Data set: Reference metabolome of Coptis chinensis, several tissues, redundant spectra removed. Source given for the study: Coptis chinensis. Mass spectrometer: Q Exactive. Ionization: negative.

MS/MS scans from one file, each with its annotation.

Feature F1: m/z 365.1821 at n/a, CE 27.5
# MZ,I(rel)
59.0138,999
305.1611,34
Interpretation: Level 4: C16H29O9-.
Annotated peaks: 59.0138: C2H3O2-

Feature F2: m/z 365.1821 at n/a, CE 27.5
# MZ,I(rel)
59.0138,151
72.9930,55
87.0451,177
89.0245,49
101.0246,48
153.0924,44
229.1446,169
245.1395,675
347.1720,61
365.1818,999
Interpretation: Ion formula C16H29O9-; adduct and structure open.
Annotated peaks: 59.0138: C2H3O2-; 72.9930: C2HO3-; 87.0451: C4H7O2-; 89.0245: C3H5O3-; 101.0246: C4H5O3-; 153.0924: C9H13O2-; 229.1446: C12H21O4-; 245.1395: C12H21O5-; 347.1720: C16H27O8- (loss of H2O); 365.1818: C16H29O9- precursor

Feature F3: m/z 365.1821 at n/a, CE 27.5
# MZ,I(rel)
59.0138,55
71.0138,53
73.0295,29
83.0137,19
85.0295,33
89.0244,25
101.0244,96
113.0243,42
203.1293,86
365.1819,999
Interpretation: Ion formula C16H29O9-; adduct and structure open.
Annotated peaks: 59.0138: C2H3O2-; 71.0138: C3H3O2-; 73.0295: C3H5O2-; 83.0137: C4H3O2-; 85.0295: C4H5O2-; 89.0244: C3H5O3-; 101.0244: C4H5O3-; 113.0243: C5H5O3-; 203.1293: C10H19O4-; 365.1819: C16H29O9- precursor

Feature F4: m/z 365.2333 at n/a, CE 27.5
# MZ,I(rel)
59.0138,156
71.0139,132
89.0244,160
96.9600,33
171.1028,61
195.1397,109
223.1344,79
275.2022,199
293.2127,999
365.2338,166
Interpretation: Ion C21H33O5-, likely [M-H]- of C21H34O5; structure open. Class: Fatty Acyls.
Annotated peaks: 59.0138: C2H3O2-; 71.0139: C3H3O2-; 89.0244: C3H5O3-; 171.1028: C9H15O3-; 195.1397: C12H19O2-; 223.1344: C13H19O3-; 275.2022: C18H27O2- (loss of C3H6O3); 293.2127: C18H29O3- (loss of C3H4O2); 365.2338: C21H33O5- precursor

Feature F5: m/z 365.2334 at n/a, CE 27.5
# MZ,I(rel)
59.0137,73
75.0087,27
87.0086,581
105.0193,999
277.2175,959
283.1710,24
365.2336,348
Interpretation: Ion formula C21H33O5-; adduct and structure open. Class: Fatty Acyls.
Annotated peaks: 59.0137: C2H3O2-; 87.0086: C3H3O3-; 105.0193: C3H5O4-; 277.2175: C18H29O2- (loss of C3H4O3); 365.2336: C21H33O5- precursor

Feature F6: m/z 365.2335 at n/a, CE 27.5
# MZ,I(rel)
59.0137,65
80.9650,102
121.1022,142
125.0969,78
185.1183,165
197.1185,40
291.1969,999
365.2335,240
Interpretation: Ion formula C21H33O5-; adduct and structure open.
Annotated peaks: 59.0137: C2H3O2-; 121.1022: C9H13-; 125.0969: C8H13O-; 185.1183: C10H17O3-; 197.1185: C11H17O3-; 291.1969: C18H27O3- (loss of C3H6O2); 365.2335: C21H33O5- precursor

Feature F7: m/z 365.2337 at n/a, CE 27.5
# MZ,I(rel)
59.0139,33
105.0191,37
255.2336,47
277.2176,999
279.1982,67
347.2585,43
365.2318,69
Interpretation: Ion C21H33O5-, likely [M-H]- of C21H34O5; structure open.
Annotated peaks: 277.2176: C18H29O2- (loss of C3H4O3); 365.2318: C21H33O5- precursor

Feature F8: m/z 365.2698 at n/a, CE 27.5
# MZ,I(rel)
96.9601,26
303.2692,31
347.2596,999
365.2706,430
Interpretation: Ion formula C22H37O4-; adduct and structure open. Class: Fatty Acyls.
Annotated peaks: 347.2596: C22H35O3- (loss of H2O); 365.2706: C22H37O4- precursor

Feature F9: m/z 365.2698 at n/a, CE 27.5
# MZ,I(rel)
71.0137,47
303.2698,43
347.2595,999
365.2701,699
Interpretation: Ion formula C22H37O4-; adduct and structure open. Class: Fatty Acyls.
Annotated peaks: 71.0137: C3H3O2-; 303.2698: C21H35O- (loss of CH2O3); 347.2595: C22H35O3- (loss of H2O); 365.2701: C22H37O4- precursor

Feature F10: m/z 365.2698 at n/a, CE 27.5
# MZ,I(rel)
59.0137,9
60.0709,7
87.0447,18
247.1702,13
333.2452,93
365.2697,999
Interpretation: Ion formula C22H37O4-; adduct and structure open.
Annotated peaks: 59.0137: C2H3O2-; 87.0447: C4H7O2-; 247.1702: C16H23O2-; 333.2452: C21H33O3- (loss of CH4O); 365.2697: C22H37O4- precursor

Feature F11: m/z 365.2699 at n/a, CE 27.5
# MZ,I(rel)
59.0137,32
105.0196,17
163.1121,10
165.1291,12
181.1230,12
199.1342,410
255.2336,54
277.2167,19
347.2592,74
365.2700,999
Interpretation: Ion formula C22H37O4-; adduct and structure open.
Annotated peaks: 59.0137: C2H3O2-; 105.0196: C3H5O4-; 199.1342: C11H19O3-; 255.2336: C16H31O2-; 277.2167: C18H29O2- (loss of C4H8O2); 347.2592: C22H35O3- (loss of H2O); 365.2700: C22H37O4- precursor

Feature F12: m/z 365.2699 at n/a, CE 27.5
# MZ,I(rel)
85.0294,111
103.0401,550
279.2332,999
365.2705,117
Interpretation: Ion formula C22H37O4-; adduct and structure open. Class: Fatty Acyls.
Annotated peaks: 85.0294: C4H5O2-; 103.0401: C4H7O3-; 279.2332: C18H31O2- (loss of C4H6O2); 365.2705: C22H37O4- precursor

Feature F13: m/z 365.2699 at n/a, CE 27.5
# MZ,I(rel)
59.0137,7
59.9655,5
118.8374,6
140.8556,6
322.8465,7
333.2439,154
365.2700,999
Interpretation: Ion formula C22H37O4-; adduct and structure open.
Annotated peaks: 59.0137: C2H3O2-; 333.2439: C21H33O3- (loss of CH4O); 365.2700: C22H37O4- precursor

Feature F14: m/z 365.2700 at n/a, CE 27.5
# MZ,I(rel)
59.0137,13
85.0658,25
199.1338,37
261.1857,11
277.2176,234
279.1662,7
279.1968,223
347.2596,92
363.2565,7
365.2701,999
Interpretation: Ion formula C22H37O4-; adduct and structure open.
Annotated peaks: 59.0137: C2H3O2-; 85.0658: C5H9O-; 199.1338: C11H19O3-; 261.1857: C17H25O2-; 277.2176: C18H29O2- (loss of C4H8O2); 279.1968: C17H27O3- (loss of C5H10O); 347.2596: C22H35O3- (loss of H2O); 365.2701: C22H37O4- precursor

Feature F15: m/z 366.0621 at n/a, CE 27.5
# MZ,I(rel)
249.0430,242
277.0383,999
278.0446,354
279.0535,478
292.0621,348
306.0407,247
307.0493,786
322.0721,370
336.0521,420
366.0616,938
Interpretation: Ion formula C19H12NO7-; adduct and structure open.
Annotated peaks: 279.0535: C16H9NO4-•; 292.0621: C17H10NO4- (loss of C2H2O3); 307.0493: C17H9NO5-•; 322.0721: C18H12NO5- (loss of CO2); 336.0521: C18H10NO6- (loss of CH2O); 366.0616: C19H12NO7- precursor

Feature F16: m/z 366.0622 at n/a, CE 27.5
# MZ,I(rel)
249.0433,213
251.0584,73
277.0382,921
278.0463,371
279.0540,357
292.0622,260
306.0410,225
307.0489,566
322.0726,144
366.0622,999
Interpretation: Ion formula C19H12NO7-; adduct and structure open.
Annotated peaks: 279.0540: C16H9NO4-•; 292.0622: C17H10NO4- (loss of C2H2O3); 307.0489: C17H9NO5-•; 322.0726: C18H12NO5- (loss of CO2); 366.0622: C19H12NO7- precursor

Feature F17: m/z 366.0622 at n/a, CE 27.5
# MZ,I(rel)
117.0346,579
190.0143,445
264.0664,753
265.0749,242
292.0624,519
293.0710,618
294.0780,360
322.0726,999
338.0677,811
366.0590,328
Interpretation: Ion formula C19H12NO7-; adduct and structure open.
Annotated peaks: 117.0346: C8H5O-; 264.0664: C16H10NO3-; 265.0749: C16H11NO3-•; 292.0624: C17H10NO4- (loss of C2H2O3); 294.0780: C17H12NO4- (loss of C2O3); 322.0726: C18H12NO5- (loss of CO2); 338.0677: C18H12NO6- (loss of CO); 366.0590: C19H12NO7- precursor

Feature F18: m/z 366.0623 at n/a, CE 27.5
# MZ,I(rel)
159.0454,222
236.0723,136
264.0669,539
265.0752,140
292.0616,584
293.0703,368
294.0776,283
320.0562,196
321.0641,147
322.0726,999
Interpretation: Ion formula C19H12NO7-; adduct and structure open.
Annotated peaks: 159.0454: C10H7O2-; 236.0723: C15H10NO2-; 264.0669: C16H10NO3-; 265.0752: C16H11NO3-•; 292.0616: C17H10NO4- (loss of C2H2O3); 293.0703: C17H11NO4-•; 294.0776: C17H12NO4- (loss of C2O3); 320.0562: C18H10NO5- (loss of CH2O2); 321.0641: C18H11NO5-•; 322.0726: C18H12NO5- (loss of CO2)

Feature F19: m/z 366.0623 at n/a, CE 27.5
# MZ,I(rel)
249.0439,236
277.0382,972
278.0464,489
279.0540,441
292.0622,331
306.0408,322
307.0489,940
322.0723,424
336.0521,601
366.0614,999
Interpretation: Ion formula C19H12NO7-; adduct and structure open.
Annotated peaks: 279.0540: C16H9NO4-•; 292.0622: C17H10NO4- (loss of C2H2O3); 307.0489: C17H9NO5-•; 322.0723: C18H12NO5- (loss of CO2); 336.0521: C18H10NO6- (loss of CH2O); 366.0614: C19H12NO7- precursor

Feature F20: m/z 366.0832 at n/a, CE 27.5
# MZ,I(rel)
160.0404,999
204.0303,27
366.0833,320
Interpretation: Ion C16H16NO9-, likely [M-H]- of C16H17NO9; structure open.
Ranked candidates for C16H17NO9 [M-H]-: Xanthurenate-8-O-glucoside, O=C(O)c1cc(O)c2cccc(OC3OC(CO)C(O)C(O)C3O)c2n1: 0.35; Zeanoside B, O=C(O)c1cc(=O)[nH]c2c(OC3OC(CO)C(O)C(O)C3O)cccc12: 0.16; O=C(O)c1cc(OC2OC(CO)C(O)C(O)C2O)nc2c(O)cccc12 (in silico): 0.03; something else: 0.46
Annotated peaks: 160.0404: C9H6NO2-; 366.0833: C16H16NO9- precursor

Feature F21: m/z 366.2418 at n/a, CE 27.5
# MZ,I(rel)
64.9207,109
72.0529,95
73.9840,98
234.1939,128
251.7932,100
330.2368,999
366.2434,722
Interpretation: No confident match or formula.

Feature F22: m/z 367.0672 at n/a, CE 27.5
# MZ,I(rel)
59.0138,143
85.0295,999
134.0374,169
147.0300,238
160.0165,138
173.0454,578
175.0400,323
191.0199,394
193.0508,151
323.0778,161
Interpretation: Ion formula C16H15O10-; adduct and structure open.
Annotated peaks: 59.0138: C2H3O2-; 85.0295: C4H5O2-; 134.0374: C8H6O2-•; 147.0300: C5H7O5-; 173.0454: C7H9O5-; 175.0400: C10H7O3-; 191.0199: C6H7O7-; 193.0508: C10H9O4-; 323.0778: C15H15O8- (loss of CO2)

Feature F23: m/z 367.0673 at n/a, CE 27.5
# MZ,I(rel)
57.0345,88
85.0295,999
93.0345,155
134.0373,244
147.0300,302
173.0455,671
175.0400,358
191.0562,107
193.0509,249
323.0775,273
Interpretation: Ion C16H15O10-, likely [M-H]- of C16H16O10; structure open.
Annotated peaks: 57.0345: C3H5O-; 85.0295: C4H5O2-; 93.0345: C6H5O-; 134.0373: C8H6O2-•; 147.0300: C5H7O5-; 173.0455: C7H9O5-; 175.0400: C10H7O3-; 193.0509: C10H9O4-; 323.0775: C15H15O8- (loss of CO2)

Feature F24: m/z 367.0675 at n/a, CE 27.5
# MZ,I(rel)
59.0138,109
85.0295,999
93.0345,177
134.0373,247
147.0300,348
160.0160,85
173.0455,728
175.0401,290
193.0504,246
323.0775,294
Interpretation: Ion C16H15O10-, likely [M-H]- of C16H16O10; structure open.
Annotated peaks: 59.0138: C2H3O2-; 85.0295: C4H5O2-; 93.0345: C6H5O-; 134.0373: C8H6O2-•; 147.0300: C5H7O5-; 173.0455: C7H9O5-; 175.0401: C10H7O3-; 193.0504: C10H9O4-; 323.0775: C15H15O8- (loss of CO2)

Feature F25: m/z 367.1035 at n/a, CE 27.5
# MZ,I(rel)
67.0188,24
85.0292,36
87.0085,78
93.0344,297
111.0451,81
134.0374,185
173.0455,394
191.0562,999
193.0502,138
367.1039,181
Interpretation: 3-O-Feruloylquinic acid, C17H20O9, [M-H]-, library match (level 2). SMILES COc1cc(C=CC(=O)OC2CC(O)(C(=O)O)CC(O)C2O)ccc1O. Compound class: Organic oxygen compounds / Organooxygen compounds.
Annotated peaks: 67.0188: C4H3O-; 85.0292: C4H5O2-; 87.0085: C3H3O3-; 93.0344: C6H5O-; 111.0451: C6H7O2-; 134.0374: C8H6O2-•; 173.0455: C7H9O5- (piece *C1CC(O)(C(=O)O)CC(O)C1O); 191.0562: C7H11O6- quinate; 193.0502: C10H9O4- (piece *OC(=O)C=Cc1ccc(O)c(OC)c1); 367.1039: C17H19O9- precursor

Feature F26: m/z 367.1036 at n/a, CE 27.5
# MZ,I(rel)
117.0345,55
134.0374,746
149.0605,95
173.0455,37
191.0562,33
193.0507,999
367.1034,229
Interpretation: Neutral formula C17H20O9 ([M-H]-); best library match 3-O-Feruloylquinic acid, SMILES COc1cc(C=CC(=O)OC2CC(O)(C(=O)O)CC(O)C2O)ccc1O. Belongs to Organic oxygen compounds / Organooxygen compounds.
Annotated peaks: 117.0345: C8H5O-; 134.0374: C8H6O2-•; 149.0605: C9H9O2- (piece *C=Cc1ccc(O)c(OC)c1); 173.0455: C7H9O5- (piece *C1CC(O)(C(=O)O)CC(O)C1O); 191.0562: C7H11O6- quinate; 193.0507: C10H9O4- (piece *OC(=O)C=Cc1ccc(O)c(OC)c1); 367.1034: C17H19O9- precursor

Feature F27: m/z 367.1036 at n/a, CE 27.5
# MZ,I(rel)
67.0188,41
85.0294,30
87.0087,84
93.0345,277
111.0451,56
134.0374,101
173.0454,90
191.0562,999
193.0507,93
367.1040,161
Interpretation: Putatively 3-O-Feruloylquinic acid (C17H20O9, [M-H]-): c1(OC)cc(C=CC(=O)OC2CC(O)(C(=O)O)CC(O)C2O)ccc1O. Belongs to Organic oxygen compounds / Organooxygen compounds.
Annotated peaks: 67.0188: C4H3O-; 85.0294: C4H5O2-; 87.0087: C3H3O3-; 93.0345: C6H5O-; 111.0451: C6H7O2-; 134.0374: C8H6O2-•; 173.0454: C7H9O5- (piece *C1CC(O)(C(=O)O)CC(O)C1O); 191.0562: C7H11O6- quinate; 193.0507: C10H9O4- (piece *OC(=O)C=Cc1ccc(O)c(OC)c1); 367.1040: C17H19O9- precursor

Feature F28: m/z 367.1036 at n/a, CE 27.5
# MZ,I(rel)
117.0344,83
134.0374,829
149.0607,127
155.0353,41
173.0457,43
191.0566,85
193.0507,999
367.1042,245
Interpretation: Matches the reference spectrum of 3-O-Feruloylquinic acid. Formula C17H20O9, ion [M-H]-, structure COc1cc(C=CC(=O)OC2CC(O)(C(=O)O)CC(O)C2O)ccc1O. Belongs to Organooxygen compounds.
Annotated peaks: 117.0344: C8H5O-; 134.0374: C8H6O2-•; 149.0607: C9H9O2- (piece *C=Cc1ccc(O)c(OC)c1); 155.0353: C7H7O4-; 173.0457: C7H9O5- (piece *C1CC(O)(C(=O)O)CC(O)C1O); 191.0566: C7H11O6- quinate; 193.0507: C10H9O4- (piece *OC(=O)C=Cc1ccc(O)c(OC)c1); 367.1042: C17H19O9- precursor

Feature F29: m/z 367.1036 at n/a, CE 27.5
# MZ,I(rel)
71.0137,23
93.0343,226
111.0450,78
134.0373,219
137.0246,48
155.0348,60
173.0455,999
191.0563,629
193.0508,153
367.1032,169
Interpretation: 3-O-Feruloylquinic acid, C17H20O9, [M-H]-, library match (level 2). SMILES COc1cc(C=CC(=O)OC2CC(O)(C(=O)O)CC(O)C2O)ccc1O Ambiguous: 4-Feruloylquinic acid (COc1cc(C=CC(=O)OC2C(O)CC(O)(C(=O)O)CC2O)ccc1O) fits too. Belongs to Organic oxygen compounds / Organooxygen compounds.
Annotated peaks: 71.0137: C3H3O2-; 93.0343: C6H5O-; 111.0450: C6H7O2-; 134.0373: C8H6O2-•; 137.0246: C7H5O3-; 155.0348: C7H7O4-; 173.0455: C7H9O5-; 191.0563: C7H11O6-; 193.0508: C10H9O4-; 367.1032: C17H19O9- precursor

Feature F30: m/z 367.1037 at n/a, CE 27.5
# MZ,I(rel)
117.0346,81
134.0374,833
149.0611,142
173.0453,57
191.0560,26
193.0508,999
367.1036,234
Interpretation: [M-H]-, C17H20O9, COc1cc(C=CC(=O)OC2CC(O)(C(=O)O)CC(O)C2O)ccc1O, 3-O-Feruloylquinic acid [level 2]. (Organic oxygen compounds / Organooxygen compounds).
Annotated peaks: 117.0346: C8H5O-; 134.0374: C8H6O2-•; 149.0611: C9H9O2- (piece *C=Cc1ccc(O)c(OC)c1); 173.0453: C7H9O5- (piece *C1CC(O)(C(=O)O)CC(O)C1O); 191.0560: C7H11O6- quinate; 193.0508: C10H9O4- (piece *OC(=O)C=Cc1ccc(O)c(OC)c1); 367.1036: C17H19O9- precursor

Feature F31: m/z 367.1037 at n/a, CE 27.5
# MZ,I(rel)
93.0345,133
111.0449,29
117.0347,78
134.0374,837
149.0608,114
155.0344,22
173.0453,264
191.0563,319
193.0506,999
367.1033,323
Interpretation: [M-H]-, C17H20O9, COc1cc(C=CC(=O)OC2CC(O)(C(=O)O)CC(O)C2O)ccc1O, 3-O-Feruloylquinic acid [level 2]. (Organic oxygen compounds / Organooxygen compounds).
Annotated peaks: 93.0345: C6H5O-; 111.0449: C6H7O2-; 117.0347: C8H5O-; 134.0374: C8H6O2-•; 149.0608: C9H9O2- (piece *C=Cc1ccc(O)c(OC)c1); 155.0344: C7H7O4-; 173.0453: C7H9O5- (piece *C1CC(O)(C(=O)O)CC(O)C1O); 191.0563: C7H11O6- quinate; 193.0506: C10H9O4- (piece *OC(=O)C=Cc1ccc(O)c(OC)c1); 367.1033: C17H19O9- precursor

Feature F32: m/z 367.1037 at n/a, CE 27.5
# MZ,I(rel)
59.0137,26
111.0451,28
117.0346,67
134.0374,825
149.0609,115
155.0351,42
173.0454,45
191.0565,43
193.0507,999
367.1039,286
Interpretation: C17H20O9, seen as [M-H]-. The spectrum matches 3-O-Feruloylquinic acid, COc1cc(C=CC(=O)OC2CC(O)(C(=O)O)CC(O)C2O)ccc1O (MSI level 2). Belongs to Organic oxygen compounds / Organooxygen compounds.
Annotated peaks: 111.0451: C6H7O2-; 117.0346: C8H5O-; 134.0374: C8H6O2-•; 149.0609: C9H9O2- (piece *C=Cc1ccc(O)c(OC)c1); 155.0351: C7H7O4-; 173.0454: C7H9O5- (piece *C1CC(O)(C(=O)O)CC(O)C1O); 191.0565: C7H11O6- quinate; 193.0507: C10H9O4- (piece *OC(=O)C=Cc1ccc(O)c(OC)c1); 367.1039: C17H19O9- precursor

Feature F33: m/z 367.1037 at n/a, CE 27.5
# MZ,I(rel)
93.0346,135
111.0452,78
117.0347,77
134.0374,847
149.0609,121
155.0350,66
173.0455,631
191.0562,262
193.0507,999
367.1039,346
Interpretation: [M-H]-, C17H20O9, OC1(C(=O)O)CC(O)C(O)C(OC(=O)C=Cc2ccc(O)c(OC)c2)C1, 3-O-Feruloylquinic acid [level 2] Alternative with the same formula: 4-Feruloylquinic acid (COc1cc(C=CC(=O)OC2C(O)CC(O)(C(=O)O)CC2O)ccc1O). Compound class: Organooxygen compounds.
Annotated peaks: 93.0346: C6H5O-; 111.0452: C6H7O2-; 117.0347: C8H5O-; 134.0374: C8H6O2-•; 149.0609: C9H9O2-; 155.0350: C7H7O4-; 173.0455: C7H9O5-; 191.0562: C7H11O6-; 193.0507: C10H9O4-; 367.1039: C17H19O9- precursor

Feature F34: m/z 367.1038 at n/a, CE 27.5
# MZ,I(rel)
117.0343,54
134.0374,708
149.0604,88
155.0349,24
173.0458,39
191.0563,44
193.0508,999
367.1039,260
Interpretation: [M-H]-, C17H20O9, C1(O)(C(=O)O)CC(O)C(O)C(OC(=O)C=Cc2ccc(O)c(OC)c2)C1, 3-O-Feruloylquinic acid [level 2]. Belongs to Organic oxygen compounds / Organooxygen compounds.
Annotated peaks: 117.0343: C8H5O-; 134.0374: C8H6O2-•; 149.0604: C9H9O2- (piece *C=Cc1ccc(O)c(OC)c1); 155.0349: C7H7O4-; 173.0458: C7H9O5- (piece *C1CC(O)(C(=O)O)CC(O)C1O); 191.0563: C7H11O6- quinate; 193.0508: C10H9O4- (piece *OC(=O)C=Cc1ccc(O)c(OC)c1); 367.1039: C17H19O9- precursor

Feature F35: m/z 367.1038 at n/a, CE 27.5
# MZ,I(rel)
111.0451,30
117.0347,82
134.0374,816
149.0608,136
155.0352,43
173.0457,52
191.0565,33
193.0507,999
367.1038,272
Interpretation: [M-H]- of 3-O-Feruloylquinic acid (C17H20O9); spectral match. COc1cc(C=CC(=O)OC2CC(O)(C(=O)O)CC(O)C2O)ccc1O. Belongs to Organooxygen compounds.
Annotated peaks: 111.0451: C6H7O2-; 117.0347: C8H5O-; 134.0374: C8H6O2-•; 149.0608: C9H9O2- (piece *C=Cc1ccc(O)c(OC)c1); 155.0352: C7H7O4-; 173.0457: C7H9O5- (piece *C1CC(O)(C(=O)O)CC(O)C1O); 191.0565: C7H11O6- quinate; 193.0507: C10H9O4- (piece *OC(=O)C=Cc1ccc(O)c(OC)c1); 367.1038: C17H19O9- precursor

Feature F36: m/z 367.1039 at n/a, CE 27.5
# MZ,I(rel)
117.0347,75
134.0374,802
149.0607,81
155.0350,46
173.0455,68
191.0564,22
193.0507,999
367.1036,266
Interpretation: Level 2: 3-O-Feruloylquinic acid | C17H20O9 | [M-H]- | COc1cc(C=CC(=O)OC2CC(O)(C(=O)O)CC(O)C2O)ccc1O. Class: Organic oxygen compounds / Organooxygen compounds.
Annotated peaks: 117.0347: C8H5O-; 134.0374: C8H6O2-•; 149.0607: C9H9O2- (piece *C=Cc1ccc(O)c(OC)c1); 155.0350: C7H7O4-; 173.0455: C7H9O5- (piece *C1CC(O)(C(=O)O)CC(O)C1O); 191.0564: C7H11O6- quinate; 193.0507: C10H9O4- (piece *OC(=O)C=Cc1ccc(O)c(OC)c1); 367.1036: C17H19O9- precursor

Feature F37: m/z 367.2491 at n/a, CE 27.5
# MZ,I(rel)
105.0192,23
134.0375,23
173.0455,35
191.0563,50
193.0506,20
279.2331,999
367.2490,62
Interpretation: Ion formula C21H35O5-; adduct and structure open.
Annotated peaks: 279.2331: C18H31O2- (loss of C3H4O3); 367.2490: C21H35O5- precursor

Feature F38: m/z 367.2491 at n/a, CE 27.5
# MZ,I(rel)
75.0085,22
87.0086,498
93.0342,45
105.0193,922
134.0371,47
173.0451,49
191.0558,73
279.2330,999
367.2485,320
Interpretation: Ion formula C21H35O5-; adduct and structure open. Class: Fatty Acyls.
Annotated peaks: 87.0086: C3H3O3-; 93.0342: C6H5O-; 105.0193: C3H5O4-; 173.0451: C7H9O5-; 279.2330: C18H31O2- (loss of C3H4O3); 367.2485: C21H35O5- precursor
